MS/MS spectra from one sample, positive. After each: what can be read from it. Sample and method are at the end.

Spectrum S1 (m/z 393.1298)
strong (>30%): 113.035 [C4H5N2O2+]
medium (5-30%): 95.025 [C4H3N2O+] 105.070 [C8H9+] 149.024 [C8H5O3+]
weak (<5%): 71.086 91.930 106.074 114.039 150.027 217.098 253.046 271.056 357.010 376.258
What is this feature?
Likely formula C18H20N2O8 ([M+H]+, ion C18H21N2O8+). tR 96 s.
Possible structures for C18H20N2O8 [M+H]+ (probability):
CC(c1ccccc1)n1cncc1C(=O)OC1OC(C(=O)O)C(O)C(O)C1O (in silico), p=14%
other, p=86%

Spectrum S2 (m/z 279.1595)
strong (>30%): 149.024 [C8H5O3+]
medium (5-30%): 82.990 83.050 [C5H7O+] 97.006 117.010 150.027 165.031 183.042 184.045 229.003 247.071 261.029 262.032
weak (<5%): 57.071 71.050 [C4H7O+] 201.051 230.006 261.087
Annotation?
Likely formula C16H22O4 ([M+H]+, ion C16H23O4+). Class: Benzene and substituted derivatives. tR 98 s.
Possible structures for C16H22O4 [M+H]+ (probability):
Dibutyl phthalate, CCCCOC(=O)c1ccccc1C(=O)OCCCC, p=28%
Diisobutyl phthalate, CC(C)COC(=O)c1ccccc1C(=O)OCC(C)C, p=6%
Octyl hydrogen phthalate, CCCCCCCCOC(=O)c1ccccc1C(=O)O, p=3%
other, p=63%

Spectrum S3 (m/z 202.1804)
strong (>30%): 98.097 [C6H12N+]
medium (5-30%): 58.066 [C3H8N+] 102.092 [C5H12NO+] 170.154 [C10H20NO+] 174.091 202.180 [C11H24NO2+ (precursor)]
weak (<5%): 62.061 74.061 [C3H8NO+] 81.071 99.100 113.096 123.117 157.076 171.055 171.157 175.095
Annotation?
Likely formula C11H23NO2 ([M+H]+, ion C11H24NO2+). tR 104 s.

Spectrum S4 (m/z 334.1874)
strong (>30%): 74.097
medium (5-30%): 59.061 69.071 [C5H9+] 85.029 [C4H5O2+] 88.113 95.086 [C7H11+] 97.065 [C6H9O+] 99.045 [C5H7O2+] 101.060 [C5H9O2+] 109.065 [C7H9O+] 111.045 [C6H7O2+] 111.081 [C7H11O+] 113.000 113.060 [C6H9O2+] 115.076 [C6H11O2+] 123.080 [C8H11O+] 128.071 247.014
What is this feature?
Ion formula C15H28NO7+; adduct and structure open. tR 114 s.

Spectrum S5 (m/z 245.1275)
strong (>30%): 105.070 [C8H9+ (*C(C)c1ccccc1)] 113.035 [C4H5N2O2+] 141.066 [C6H9N2O2+ (*n1cncc1C(=O)OCC)]
medium (5-30%): 84.960 95.025 [C4H3N2O+]
weak (<5%): 102.971 106.074 114.038 142.070 143.997 162.008 163.028
Best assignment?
[M+H]+ of C14H16N2O2: Etomidate, CCOC(=O)c1cncn1C(C)c1ccccc1. Class: Azoles. tR 128 s.
Possible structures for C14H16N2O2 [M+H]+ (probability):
Etomidate, CCOC(=O)c1cncn1C(C)c1ccccc1, p=91%
other, p=9%

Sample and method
Source: Homo sapiens
Mass spectrometer: Q-Exactive
Preparation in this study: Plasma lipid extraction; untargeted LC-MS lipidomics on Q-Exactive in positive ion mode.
This injection: method: positive mode LC-MS, Q-Exactive; clinical group: early-stage lung cancer; material: plasma
Title: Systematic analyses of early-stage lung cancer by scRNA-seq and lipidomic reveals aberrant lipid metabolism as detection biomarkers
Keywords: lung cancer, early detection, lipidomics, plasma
